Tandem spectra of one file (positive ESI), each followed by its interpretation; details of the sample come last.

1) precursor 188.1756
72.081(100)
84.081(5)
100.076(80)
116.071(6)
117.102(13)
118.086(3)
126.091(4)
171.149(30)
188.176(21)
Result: [M+H]+ of N1-Acetylspermidine (C9H21N3O); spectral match. N(CCCNCCCCN)C(C)=O. (Carboximidic acids and derivatives). tR 16 s.
Annotated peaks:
188.176 = C9H22N3O+ (precursor)
171.149 = C9H19N2O+ (NH3 lost)
117.102 = C5H13N2O+ from *NCCCNC(C)=O
100.076 = C5H10NO+ from *CCCNC(C)=O
84.081 = C5H10N+
72.081 = C4H10N+ from *CCCCN

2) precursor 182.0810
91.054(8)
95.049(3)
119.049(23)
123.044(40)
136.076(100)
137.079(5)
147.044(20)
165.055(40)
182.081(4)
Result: [M+H]+ of Tyrosine (C9H11NO3); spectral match. NC(Cc1ccc(O)cc1)C(=O)O. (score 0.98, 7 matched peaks). tR 17 s.
Annotated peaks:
182.081 = C9H12NO3+ (precursor)
165.055 = C9H9O3+ (NH3 lost)
147.044 = C9H7O2+ (H2O + NH3 lost)
136.076 = C8H10NO+ (CH2O2 lost)
123.044 = C7H7O2+ (C2H5NO lost)
119.049 = C8H7O+ (CH5NO2 lost)
95.049 = C6H7O+ (C3H5NO2 lost)
91.054 = C7H7+ (C2H5NO3 lost)

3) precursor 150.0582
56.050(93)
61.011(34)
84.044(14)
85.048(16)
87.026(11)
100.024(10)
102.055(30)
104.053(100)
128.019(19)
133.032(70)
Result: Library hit: Methionine; C5H11NO2S; [M+H]+; CSCCC(N)C(=O)O. Belongs to Carboxylic acids and derivatives. tR 18 s.
Annotated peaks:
133.032 = C5H9O2S+ (NH3 lost)
104.053 = C4H10NS+ (CH2O2 lost)
102.055 = C4H8NO2+ (CH4S lost)
87.026 = C4H7S+ (CH5NO2 lost)
84.044 = C4H6NO+ (CH6OS lost)
61.011 = C2H5S+ (C3H7NO2 lost)
56.050 = C3H6N+ (C2H6O2S lost)

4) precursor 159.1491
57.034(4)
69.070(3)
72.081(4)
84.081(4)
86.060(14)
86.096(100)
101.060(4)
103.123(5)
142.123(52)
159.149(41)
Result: Neutral formula C8H18N2O ([M+H]+); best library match C3:0 Cadaverine, SMILES CCC(=O)NCCCCCN. tR 21 s.
Annotated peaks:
159.149 = C8H19N2O+ (precursor)
142.123 = C8H16NO+ (NH3 lost)
103.123 = C5H15N2+ from *NCCCCCN
86.096 = C5H12N+ from *CCCCCN
86.060 = C4H8NO+ from *CNC(=O)CC
69.070 = C5H9+ (C3H10N2O lost)
57.034 = C3H5O+

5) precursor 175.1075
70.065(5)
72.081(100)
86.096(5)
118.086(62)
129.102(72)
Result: Gly-Val, C7H14N2O3, [M+H]+, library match (level 2). SMILES CC(C)C(N=C(O)CN)C(=O)O. Class: Organic acids and derivatives / Carboxylic acids and derivatives. tR 22 s.
Annotated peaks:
129.102 = C6H13N2O+ (CH2O2 lost)
118.086 = C5H12NO2+ (C2H3NO lost)
86.096 = C5H12N+ (C2H3NO3 lost)
72.081 = C4H10N+ valine immonium
70.065 = C4H8N+

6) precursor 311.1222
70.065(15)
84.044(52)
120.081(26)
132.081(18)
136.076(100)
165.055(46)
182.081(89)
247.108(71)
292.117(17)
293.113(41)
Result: Tentative: alpha-Glutamyl-Tyrosine (C14H18N2O6, [M+H]+), NC(CCC(=O)O)C(O)=NC(Cc1ccc(O)cc1)C(=O)O, or a close isomer. tR 27 s.
Annotated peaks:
293.113 = C14H17N2O5+ (H2O lost)
247.108 = C13H15N2O3+ (CH2O2 + H2O lost)
182.081 = C9H12NO3+
165.055 = C9H9O3+
136.076 = C8H10NO+
120.081 = C8H10N+
84.044 = C4H6NO+

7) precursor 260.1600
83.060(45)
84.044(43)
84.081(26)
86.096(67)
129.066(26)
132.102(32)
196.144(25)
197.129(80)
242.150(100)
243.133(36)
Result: Ion C11H22N3O4+, likely [M+H]+ of C11H21N3O4; structure open. Class: Carboxylic acids and derivatives. tR 29 s.
Structure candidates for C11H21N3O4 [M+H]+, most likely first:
Gln-Ile, CCC(C)C(NC(=O)C(N)CCC(N)=O)C(=O)O, p=10%
Gln-Leu, CC(C)CC(NC(=O)C(N)CCC(N)=O)C(=O)O, p=6%
something else, p=84%
Annotated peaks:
243.133 = C11H19N2O4+ (NH3 lost)
242.150 = C11H20N3O3+ (H2O lost)
197.129 = C10H17N2O2+ (CH5NO2 lost)
196.144 = C10H18N3O+ (CH2O2 + H2O lost)
132.102 = C6H14NO2+
129.066 = C5H9N2O2+
86.096 = C5H12N+
84.081 = C5H10N+
84.044 = C4H6NO+
83.060 = C4H7N2+

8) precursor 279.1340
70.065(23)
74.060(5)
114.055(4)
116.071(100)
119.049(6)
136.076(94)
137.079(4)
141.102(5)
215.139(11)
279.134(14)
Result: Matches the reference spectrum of tyrosyl-proline. Formula C14H18N2O4, ion [M+H]+, structure NC(Cc1ccc(O)cc1)C(=O)N1CCCC1C(=O)O. tR 32 s.
Annotated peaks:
279.134 = C14H19N2O4+ (precursor)
136.076 = C8H10NO+ tyrosine immonium
119.049 = C8H7O+
116.071 = C5H10NO2+ from *N1CCCC1C(=O)O
114.055 = C5H8NO2+ from *N1CCCC1C(=O)O
70.065 = C4H8N+ pyrrolinium (proline/pyrrolidine immonium)

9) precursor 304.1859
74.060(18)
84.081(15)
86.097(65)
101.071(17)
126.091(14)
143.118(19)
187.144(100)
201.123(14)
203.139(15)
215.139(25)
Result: Ion C13H26N3O5+, likely [M+H]+ of C13H25N3O5; structure open. tR 33 s.
Annotated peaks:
215.139 = C10H19N2O3+ (C3H7NO2 lost)
203.139 = C9H19N2O3+
201.123 = C9H17N2O3+
187.144 = C9H19N2O2+
143.118 = C7H15N2O+
126.091 = C7H12NO+
101.071 = C4H9N2O+
86.097 = C5H12N+
84.081 = C5H10N+
74.060 = C3H8NO+

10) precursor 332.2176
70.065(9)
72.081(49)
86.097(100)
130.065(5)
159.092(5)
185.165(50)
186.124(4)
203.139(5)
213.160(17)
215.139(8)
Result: Ion C15H30N3O5+, likely [M+H]+ of C15H29N3O5; structure open. tR 39 s.
Structure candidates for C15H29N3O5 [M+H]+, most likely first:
Leu-Val-Thr, CC(C)CC(N)C(=O)NC(C(=O)NC(C(=O)O)C(C)O)C(C)C, p=9%
Ile-Val-Thr, CCC(C)C(N)C(=O)NC(C(=O)NC(C(=O)O)C(C)O)C(C)C, p=3%
something else, p=88%
Annotated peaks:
215.139 = C10H19N2O3+
213.160 = C11H21N2O2+
203.139 = C9H19N2O3+
186.124 = C8H16N3O2+
185.165 = C10H21N2O+
159.092 = C10H11N2+
130.065 = C9H8N+
86.097 = C5H12N+
72.081 = C4H10N+
70.065 = C4H8N+

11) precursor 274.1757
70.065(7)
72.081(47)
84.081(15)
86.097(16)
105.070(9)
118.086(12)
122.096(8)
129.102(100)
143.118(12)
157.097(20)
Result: Ion C12H24N3O4+, likely [M+H]+ of C12H23N3O4; structure open. tR 40 s.
Structure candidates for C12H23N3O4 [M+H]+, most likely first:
Gly-Val-Val, CC(C)C(NC(=O)C(NC(=O)CN)C(C)C)C(=O)O, p=24%
something else, p=76%
Annotated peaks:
157.097 = C7H13N2O2+
143.118 = C7H15N2O+
129.102 = C6H13N2O+
122.096 = C8H12N+
118.086 = C5H12NO2+
105.070 = C8H9+
86.097 = C5H12N+
84.081 = C5H10N+
72.081 = C4H10N+
70.065 = C4H8N+

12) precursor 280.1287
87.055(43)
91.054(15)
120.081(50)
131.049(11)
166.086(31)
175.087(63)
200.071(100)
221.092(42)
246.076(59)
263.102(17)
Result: Neutral formula C13H17N3O4 ([M+H]+); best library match asparaginyl-phenylalanine, SMILES O=C(NC(Cc1ccccc1)C(=O)O)C(N)CC(N)=O. (Carboxylic acids and derivatives). tR 43 s.
Annotated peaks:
263.102 = C13H15N2O4+ (NH3 lost)
221.092 = C11H13N2O3+ from *C(N)C(=O)NC(Cc1ccccc1)C(=O)O
200.071 = C12H10NO2+ (CH8N2O2 lost)
175.087 = C10H11N2O+
166.086 = C9H12NO2+ from *NC(Cc1ccccc1)C(=O)O
131.049 = C9H7O+
120.081 = C8H10N+ phenylalanine immonium
91.054 = C7H7+ benzyl/tropylium
87.055 = C3H7N2O+

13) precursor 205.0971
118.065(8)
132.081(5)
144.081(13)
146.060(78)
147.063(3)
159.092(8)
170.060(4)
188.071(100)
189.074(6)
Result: C11H12N2O2, seen as [M+H]+. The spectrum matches Tryptophan, NC(Cc1c[nH]c2ccccc12)C(=O)O (MSI level 2). The spectrum does not separate it from O=C(O)CNCc1c[nH]c2ccccc12. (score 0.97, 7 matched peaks). tR 47 s.
Annotated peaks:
188.071 = C11H10NO2+ (NH3 lost)
170.060 = C11H8NO+ (H2O + NH3 lost)
159.092 = C10H11N2+ (CH2O2 lost)
146.060 = C9H8NO+ (C2H5NO lost)
144.081 = C10H10N+ (CH3NO2 lost)
132.081 = C9H10N+ (C2H3NO2 lost)
118.065 = C8H8N+ (C3H5NO2 lost)

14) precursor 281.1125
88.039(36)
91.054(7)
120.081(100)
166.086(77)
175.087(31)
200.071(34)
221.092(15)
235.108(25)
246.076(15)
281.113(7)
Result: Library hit: Asp-Phe; C13H16N2O5; [M+H]+; NC(CC(=O)O)C(=O)NC(Cc1ccccc1)C(=O)O. Belongs to Carboxylic acids and derivatives. tR 51 s.
Annotated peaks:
281.113 = C13H17N2O5+ (precursor)
246.076 = C13H12NO4+ (H2O + NH3 lost)
235.108 = C12H15N2O3+ (CH2O2 lost)
221.092 = C11H13N2O3+ from *C(N)C(=O)NC(Cc1ccccc1)C(=O)O
200.071 = C12H10NO2+ (CH7NO3 lost)
175.087 = C10H11N2O+
166.086 = C9H12NO2+ from *NC(Cc1ccccc1)C(=O)O
120.081 = C8H10N+ phenylalanine immonium
91.054 = C7H7+ benzyl/tropylium
88.039 = C3H6NO2+

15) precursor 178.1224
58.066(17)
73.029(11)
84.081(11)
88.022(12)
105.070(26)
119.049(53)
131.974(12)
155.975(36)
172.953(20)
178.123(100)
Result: Ion formula C11H16NO+; adduct and structure open. tR 57 s.
Structure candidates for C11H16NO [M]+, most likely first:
trimethyl-(4-methylbenzoyl)azanium, Cc1ccc(C(=O)[N+](C)(C)C)cc1, p=14%
something else, p=86%
Annotated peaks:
178.123 = C11H16NO+ (precursor)
119.049 = C8H7O+ (C3H9N lost)
105.070 = C8H9+ (C3H7NO lost)
84.081 = C5H10N+ (C6H6O lost)
58.066 = C3H8N+

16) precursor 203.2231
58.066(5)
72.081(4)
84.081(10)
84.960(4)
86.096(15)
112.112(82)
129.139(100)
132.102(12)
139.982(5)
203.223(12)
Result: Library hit: Spermine; C10H26N4; [M+H]+; NCCCNCCCCNCCCN. Compound class: Organonitrogen compounds. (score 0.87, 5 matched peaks). tR 67 s.
Annotated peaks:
203.223 = C10H27N4+ (precursor)
129.139 = C7H17N2+ from *CCCCNCCCN
84.081 = C5H10N+
72.081 = C4H10N+
58.066 = C3H8N+

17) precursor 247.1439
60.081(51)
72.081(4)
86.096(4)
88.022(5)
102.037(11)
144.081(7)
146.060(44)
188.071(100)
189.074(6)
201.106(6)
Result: Putatively Hypaphorine (C14H18N2O2, [M+H]+): C[N+](C)(C)C(Cc1c[nH]c2ccccc12)C(=O)[O-]. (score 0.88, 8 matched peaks). tR 70 s.
Annotated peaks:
188.071 = C11H10NO2+ (C3H9N lost)
146.060 = C9H8NO+
144.081 = C10H10N+
60.081 = C3H10N+ protonated trimethylamine

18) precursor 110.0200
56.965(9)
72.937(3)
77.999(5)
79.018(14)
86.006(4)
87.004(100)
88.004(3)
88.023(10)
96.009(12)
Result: Unknown. tR 87 s.

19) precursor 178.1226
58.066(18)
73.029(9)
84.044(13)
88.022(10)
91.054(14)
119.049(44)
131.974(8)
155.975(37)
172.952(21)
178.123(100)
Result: Ion formula C11H16NO+; adduct and structure open. tR 88 s.
Structure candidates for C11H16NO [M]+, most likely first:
(2-formylphenyl)methyl-trimethylazanium, C[N+](C)(C)Cc1ccccc1C=O, p=30%
(3-formylphenyl)methyl-trimethylazanium, C[N+](C)(C)Cc1cccc(C=O)c1, p=27%
trimethyl(phenacyl)azanium, C[N+](C)(C)CC(=O)c1ccccc1, p=10%
(4-formylphenyl)methyl-trimethylazanium, C[N+](C)(C)Cc1ccc(C=O)cc1, p=8%
something else, p=25%
Annotated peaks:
178.123 = C11H16NO+ (precursor)
119.049 = C8H7O+ (C3H9N lost)
91.054 = C7H7+ (C4H9NO lost)
84.044 = C4H6NO+ (C7H10 lost)
58.066 = C3H8N+

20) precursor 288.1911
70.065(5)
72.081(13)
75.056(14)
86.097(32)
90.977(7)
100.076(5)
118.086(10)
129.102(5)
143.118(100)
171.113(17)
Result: Ion C13H26N3O4+, likely [M+H]+ of C13H25N3O4; structure open. tR 94 s.
Structure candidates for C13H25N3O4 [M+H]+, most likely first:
Gly-Ile-Val, CCC(C)C(NC(=O)CN)C(=O)NC(C(=O)O)C(C)C, p=23%
Gly-Leu-Val, CC(C)CC(NC(=O)CN)C(=O)NC(C(=O)O)C(C)C, p=7%
something else, p=70%
Annotated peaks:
171.113 = C8H15N2O2+
143.118 = C7H15N2O+
129.102 = C6H13N2O+
118.086 = C5H12NO2+
100.076 = C5H10NO+
86.097 = C5H12N+
75.056 = C2H7N2O+
72.081 = C4H10N+
70.065 = C4H8N+

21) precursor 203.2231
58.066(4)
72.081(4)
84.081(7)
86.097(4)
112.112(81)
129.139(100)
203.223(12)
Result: C10H26N4, seen as [M+H]+. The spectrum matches Spermine, NCCCNCCCCNCCCN (MSI level 2). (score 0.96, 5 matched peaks). tR 98 s.
Annotated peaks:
203.223 = C10H27N4+ (precursor)
129.139 = C7H17N2+ from *CCCCNCCCN
84.081 = C5H10N+
72.081 = C4H10N+
58.066 = C3H8N+

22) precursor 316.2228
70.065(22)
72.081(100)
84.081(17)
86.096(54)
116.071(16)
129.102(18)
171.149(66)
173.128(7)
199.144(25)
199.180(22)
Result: Ion C15H30N3O4+, likely [M+H]+ of C15H29N3O4; structure open. tR 98 s.
Structure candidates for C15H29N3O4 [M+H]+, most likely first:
CC(C)C(N)C(=O)NC(C(=O)NC(C(=O)O)C(C)C)C(C)C, p=25%
something else, p=75%
Annotated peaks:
199.180 = C11H23N2O+
199.144 = C10H19N2O2+
173.128 = C8H17N2O2+
171.149 = C9H19N2O+
129.102 = C6H13N2O+
116.071 = C5H10NO2+
86.096 = C5H12N+
84.081 = C5H10N+
72.081 = C4H10N+
70.065 = C4H8N+

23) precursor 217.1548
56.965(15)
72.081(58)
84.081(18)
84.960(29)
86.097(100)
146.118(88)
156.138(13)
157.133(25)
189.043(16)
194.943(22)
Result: Ion C10H21N2O3+, likely [M+H]+ of C10H20N2O3; structure open. Class: Carboxylic acids and derivatives. tR 101 s.
Annotated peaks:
157.133 = C8H17N2O+ (C2H4O2 lost)
156.138 = C9H18NO+ (CH3NO2 lost)
146.118 = C7H16NO2+ (C3H5NO lost)
86.097 = C5H12N+
84.081 = C5H10N+
72.081 = C4H10N+

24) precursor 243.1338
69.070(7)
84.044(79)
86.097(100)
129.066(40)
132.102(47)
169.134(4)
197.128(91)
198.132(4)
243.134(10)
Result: Level 3: related to the [M+H]+ ion of Pyroglutamylvaline, CC(C)C(NC(=O)C1CCC(=O)N1)C(=O)O, with +CH2 (+14.0157 Da). Ion C11H19N2O4+, neutral C11H18N2O4. Reads as one more CH2 (methylated form or homolog). The scaffold is a hypothesis. tR 113 s.
Annotated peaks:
243.134 = C11H19N2O4+ (precursor)
197.128 = C10H17N2O2+ (CH2O2 lost)
169.134 = C9H17N2O+ (C2H2O3 lost)
132.102 = C6H14NO2+
129.066 = C5H9N2O2+
86.097 = C5H12N+
84.044 = C4H6NO+
69.070 = C5H9+

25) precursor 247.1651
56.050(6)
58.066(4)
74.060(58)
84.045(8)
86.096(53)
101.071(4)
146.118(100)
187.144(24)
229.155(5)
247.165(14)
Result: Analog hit: Thr-Ile | CCC(C)C(NC(=O)C(N)C(C)O)C(=O)O | [M+H]+ | delta +14.0157 | +CH2. That gives C11H22N2O4 ([M+H]+). Probably one more CH2 (methylated form or homolog); the site is not known. The formula is firmer than the structure. tR 124 s.
Annotated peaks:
247.165 = C11H23N2O4+ (precursor)
229.155 = C11H21N2O3+ (H2O lost)
187.144 = C9H19N2O2+ (C2H4O2 lost)
146.118 = C7H16NO2+
101.071 = C4H9N2O+
86.096 = C5H12N+
84.045 = C4H6NO+
74.060 = C3H8NO+
58.066 = C3H8N+
56.050 = C3H6N+

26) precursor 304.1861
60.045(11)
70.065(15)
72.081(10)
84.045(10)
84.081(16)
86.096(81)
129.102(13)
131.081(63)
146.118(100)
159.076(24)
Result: Ion C13H26N3O5+, likely [M+H]+ of C13H25N3O5; structure open. tR 129 s.
Annotated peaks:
159.076 = C6H11N2O3+
146.118 = C7H16NO2+
131.081 = C5H11N2O2+
129.102 = C6H13N2O+
86.096 = C5H12N+
84.081 = C5H10N+
84.045 = C4H6NO+
72.081 = C4H10N+
70.065 = C4H8N+
60.045 = C2H6NO+

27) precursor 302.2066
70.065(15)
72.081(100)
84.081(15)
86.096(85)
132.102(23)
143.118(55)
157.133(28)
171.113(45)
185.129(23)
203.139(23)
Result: Ion C14H28N3O4+, likely [M+H]+ of C14H27N3O4; structure open. tR 133 s.
Structure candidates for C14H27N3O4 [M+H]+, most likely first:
Ala-Ile-Val, CCC(C)C(NC(=O)C(C)N)C(=O)NC(C(=O)O)C(C)C, p=8%
Ala-Val-Ile, CCC(C)C(NC(=O)C(NC(=O)C(C)N)C(C)C)C(=O)O, p=7%
something else, p=85%
Annotated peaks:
203.139 = C9H19N2O3+ (C5H9NO lost)
185.129 = C9H17N2O2+
171.113 = C8H15N2O2+
157.133 = C8H17N2O+
143.118 = C7H15N2O+
132.102 = C6H14NO2+
86.096 = C5H12N+
84.081 = C5H10N+
72.081 = C4H10N+
70.065 = C4H8N+

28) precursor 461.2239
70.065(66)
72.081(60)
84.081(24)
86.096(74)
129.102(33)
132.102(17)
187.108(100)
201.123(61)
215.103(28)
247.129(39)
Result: Ion C19H33N4O9+, likely [M+H]+ of C19H32N4O9; structure open. Class: Polypeptides. tR 146 s.
Annotated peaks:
247.129 = C10H19N2O5+
215.103 = C9H15N2O4+
201.123 = C9H17N2O3+
187.108 = C8H15N2O3+
132.102 = C6H14NO2+
129.102 = C6H13N2O+
86.096 = C5H12N+
84.081 = C5H10N+
72.081 = C4H10N+
70.065 = C4H8N+

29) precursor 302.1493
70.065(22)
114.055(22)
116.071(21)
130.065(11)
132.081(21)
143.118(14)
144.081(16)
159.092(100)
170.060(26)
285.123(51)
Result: Formula C16H19N3O3, ion [M+H]+. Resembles trp-pro (NC(Cc1c[nH]c2ccccc12)C(=O)N1CCCC1C(=O)O) but not peak for peak; possibly an isomer. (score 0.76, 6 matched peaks). tR 149 s.
Annotated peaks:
285.123 = C16H17N2O3+ (NH3 lost)
170.060 = C11H8NO+
159.092 = C10H11N2+
144.081 = C10H10N+
132.081 = C9H10N+

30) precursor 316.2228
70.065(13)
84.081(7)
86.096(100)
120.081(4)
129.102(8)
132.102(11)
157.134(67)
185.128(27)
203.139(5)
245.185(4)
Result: Ion C15H30N3O4+, likely [M+H]+ of C15H29N3O4; structure open. tR 160 s.
Structure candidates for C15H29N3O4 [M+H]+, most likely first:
Ala-Ile-Ile, CCC(C)C(NC(=O)C(NC(=O)C(C)N)C(C)CC)C(=O)O, p=8%
Ala-Ile-Leu, CCC(C)C(NC(=O)C(C)N)C(=O)NC(CC(C)C)C(=O)O, p=6%
Ala-Leu-Ile, CCC(C)C(NC(=O)C(CC(C)C)NC(=O)C(C)N)C(=O)O, p=5%
Ala-Leu-Leu, CC(C)CC(NC(=O)C(CC(C)C)NC(=O)C(C)N)C(=O)O, p=3%
something else, p=78%
Annotated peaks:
203.139 = C9H19N2O3+
185.128 = C9H17N2O2+
157.134 = C8H17N2O+
132.102 = C6H14NO2+
129.102 = C6H13N2O+
120.081 = C8H10N+
86.096 = C5H12N+
84.081 = C5H10N+
70.065 = C4H8N+

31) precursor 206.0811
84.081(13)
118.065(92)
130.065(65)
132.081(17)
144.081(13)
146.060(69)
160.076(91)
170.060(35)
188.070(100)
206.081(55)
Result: [M+H]+, C11H11NO3, O=C(O)C(O)Cc1c[nH]c2ccccc12, Indolelactic acid [level 2]. (Indoles and derivatives). tR 165 s.
Annotated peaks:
206.081 = C11H12NO3+ (precursor)
188.070 = C11H10NO2+ (H2O lost)
170.060 = C11H8NO+ (2 H2O lost)
160.076 = C10H10NO+ (CH2O2 lost)
146.060 = C9H8NO+ (C2H4O2 lost)
144.081 = C10H10N+ (CH2O3 lost)
132.081 = C9H10N+ from *Cc1c[nH]c2ccccc12
130.065 = C9H8N+ indolylmethyl (quinolinium)
118.065 = C8H8N+ from *c1c[nH]c2ccccc12

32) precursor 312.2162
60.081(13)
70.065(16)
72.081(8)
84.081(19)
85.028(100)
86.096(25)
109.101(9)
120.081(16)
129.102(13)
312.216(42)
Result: [M+H]+ of CAR 10:2, C17H29NO4 (rule-based lipid annotation). tR 182 s.
Annotated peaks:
312.216 = C17H30NO4+ (precursor)
120.081 = C8H10N+
109.101 = C8H13+
86.096 = C5H12N+
85.028 = C4H5O2+
84.081 = C5H10N+
72.081 = C4H10N+
70.065 = C4H8N+
60.081 = C3H10N+

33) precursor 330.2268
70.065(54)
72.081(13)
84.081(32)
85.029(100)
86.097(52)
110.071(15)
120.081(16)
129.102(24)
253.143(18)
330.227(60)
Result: Lipid: CAR 10:1;O (C17H31NO5, [M+H]+). tR 200 s.
Annotated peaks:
330.227 = C17H32NO5+ (precursor)
253.143 = C14H21O4+ (C3H11NO lost)
120.081 = C8H10N+
86.097 = C5H12N+
85.029 = C4H5O2+
84.081 = C5H10N+
72.081 = C4H10N+
70.065 = C4H8N+

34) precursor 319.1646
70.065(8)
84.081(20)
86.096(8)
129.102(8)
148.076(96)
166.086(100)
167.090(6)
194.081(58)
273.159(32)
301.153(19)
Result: Ion C17H23N2O4+, likely [M+H]+ of C17H22N2O4; structure open. tR 210 s.
Annotated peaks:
273.159 = C16H21N2O2+ (CH2O2 lost)
194.081 = C10H12NO3+
166.086 = C9H12NO2+
148.076 = C9H10NO+
129.102 = C6H13N2O+
86.096 = C5H12N+
84.081 = C5H10N+
70.065 = C4H8N+

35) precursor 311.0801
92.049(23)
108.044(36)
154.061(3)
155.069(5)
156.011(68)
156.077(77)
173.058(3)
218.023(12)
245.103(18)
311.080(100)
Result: Neutral formula C12H14N4O4S ([M+H]+); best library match Sulfadimethoxine, SMILES COc1cc(NS(=O)(=O)c2ccc(N)cc2)nc(OC)n1. Could also be Sulfadoxine (COc1ncnc(NS(=O)(=O)c2ccc(N)cc2)c1OC). Compound class: Benzenoids > Benzene and substituted derivatives. tR 213 s.
Annotated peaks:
311.080 = C12H15N4O4S+ (precursor)
245.103 = C12H13N4O2+ (H2O2S lost)
218.023 = C6H8N3O4S+ (C6H7N lost)
156.077 = C6H10N3O2+
156.011 = C6H6NO2S+
154.061 = C6H8N3O2+
108.044 = C6H6NO+
92.049 = C6H6N+

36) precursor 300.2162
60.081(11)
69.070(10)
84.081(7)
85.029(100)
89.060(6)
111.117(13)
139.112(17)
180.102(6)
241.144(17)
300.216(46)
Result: acylcarnitine; CAR 9:1; C16H29NO4; [M+H]+. tR 222 s.
Annotated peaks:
300.216 = C16H30NO4+ (precursor)
241.144 = C13H21O4+ (C3H9N lost)
139.112 = C9H15O+
111.117 = C8H15+
85.029 = C4H5O2+
84.081 = C5H10N+
69.070 = C5H9+
60.081 = C3H10N+

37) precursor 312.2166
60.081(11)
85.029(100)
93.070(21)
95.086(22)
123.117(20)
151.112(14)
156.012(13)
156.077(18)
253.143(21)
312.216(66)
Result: acylcarnitine; CAR 10:2; C17H29NO4; [M+H]+. tR 222 s.
Annotated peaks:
312.216 = C17H30NO4+ (precursor)
253.143 = C14H21O4+ (C3H9N lost)
151.112 = C10H15O+
123.117 = C9H15+
95.086 = C7H11+
93.070 = C7H9+
85.029 = C4H5O2+
60.081 = C3H10N+

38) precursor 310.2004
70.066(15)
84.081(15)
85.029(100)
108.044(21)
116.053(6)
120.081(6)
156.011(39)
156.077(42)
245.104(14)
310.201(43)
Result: Level 3: CAR 10:3 | C17H27NO4 | [M+H]+. tR 225 s.
Annotated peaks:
310.201 = C17H28NO4+ (precursor)
120.081 = C8H10N+
108.044 = C6H6NO+
85.029 = C4H5O2+
84.081 = C5H10N+
70.066 = C4H8N+

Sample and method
Species: Homo sapiens
MS platform: Q Exactive
Preparation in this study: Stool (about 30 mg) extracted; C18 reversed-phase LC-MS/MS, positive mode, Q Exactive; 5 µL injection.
Material: feces
Clinical group: inflammatory bowel disease
Method: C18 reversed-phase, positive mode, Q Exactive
Study: SEED - Hyperbaric
Tags: stool
